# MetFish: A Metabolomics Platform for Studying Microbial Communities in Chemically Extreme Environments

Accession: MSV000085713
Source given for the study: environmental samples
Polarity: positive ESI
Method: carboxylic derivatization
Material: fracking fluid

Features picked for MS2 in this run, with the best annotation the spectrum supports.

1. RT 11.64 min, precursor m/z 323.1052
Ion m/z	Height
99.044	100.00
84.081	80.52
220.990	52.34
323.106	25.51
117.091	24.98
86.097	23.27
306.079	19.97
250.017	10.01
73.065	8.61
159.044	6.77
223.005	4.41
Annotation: Best ion formula, uncertain: C15H19N2O4S+.
Fragment ions: 73.065 = C4H9O+; 84.081 = C5H10N+; 86.097 = C5H12N+; 99.044 = C5H7O2+; 117.091 = C6H13O2+; 159.044 = C10H7O2+ (C5H12N2O2S lost); 250.017 = C11H8NO4S+ (C4H11N lost); 323.106 = precursor

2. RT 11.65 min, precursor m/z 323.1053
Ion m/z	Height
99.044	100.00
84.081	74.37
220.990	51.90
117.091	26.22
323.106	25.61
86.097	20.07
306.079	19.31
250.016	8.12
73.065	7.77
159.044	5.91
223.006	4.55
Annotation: Best ion formula, uncertain: C15H19N2O4S+.
Fragment ions: 73.065 = C4H9O+; 84.081 = C5H10N+; 86.097 = C5H12N+; 99.044 = C5H7O2+; 117.091 = C6H13O2+; 159.044 = C10H7O2+ (C5H12N2O2S lost); 223.006 = C10H7O4S+ (C5H12N2 lost); 250.016 = C11H8NO4S+ (C4H11N lost); 306.079 = C15H16NO4S+ (NH3 lost); 323.106 = precursor

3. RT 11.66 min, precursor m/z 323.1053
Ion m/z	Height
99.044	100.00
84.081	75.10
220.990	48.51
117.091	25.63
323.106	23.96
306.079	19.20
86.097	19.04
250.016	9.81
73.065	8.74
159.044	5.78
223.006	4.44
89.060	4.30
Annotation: Best ion formula, uncertain: C15H19N2O4S+.
Fragment ions: 73.065 = C4H9O+; 84.081 = C5H10N+; 86.097 = C5H12N+; 99.044 = C5H7O2+; 117.091 = C6H13O2+; 159.044 = C10H7O2+ (C5H12N2O2S lost); 223.006 = C10H7O4S+ (C5H12N2 lost); 250.016 = C11H8NO4S+ (C4H11N lost); 323.106 = precursor

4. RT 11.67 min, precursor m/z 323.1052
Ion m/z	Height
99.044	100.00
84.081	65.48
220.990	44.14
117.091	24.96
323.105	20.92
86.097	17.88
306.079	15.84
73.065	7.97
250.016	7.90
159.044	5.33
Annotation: Best ion formula, uncertain: C15H19N2O4S+.
Fragment ions: 73.065 = C4H9O+; 84.081 = C5H10N+; 86.097 = C5H12N+; 99.044 = C5H7O2+; 117.091 = C6H13O2+; 159.044 = C10H7O2+ (C5H12N2O2S lost); 306.079 = C15H16NO4S+ (NH3 lost); 323.105 = precursor

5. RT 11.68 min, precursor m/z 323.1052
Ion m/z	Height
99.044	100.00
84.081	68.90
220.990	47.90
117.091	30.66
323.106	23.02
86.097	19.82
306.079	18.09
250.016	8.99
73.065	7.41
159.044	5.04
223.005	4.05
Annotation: Best ion formula, uncertain: C15H19N2O4S+.
Fragment ions: 73.065 = C4H9O+; 84.081 = C5H10N+; 86.097 = C5H12N+; 99.044 = C5H7O2+; 117.091 = C6H13O2+; 159.044 = C10H7O2+ (C5H12N2O2S lost); 250.016 = C11H8NO4S+ (C4H11N lost); 323.106 = precursor
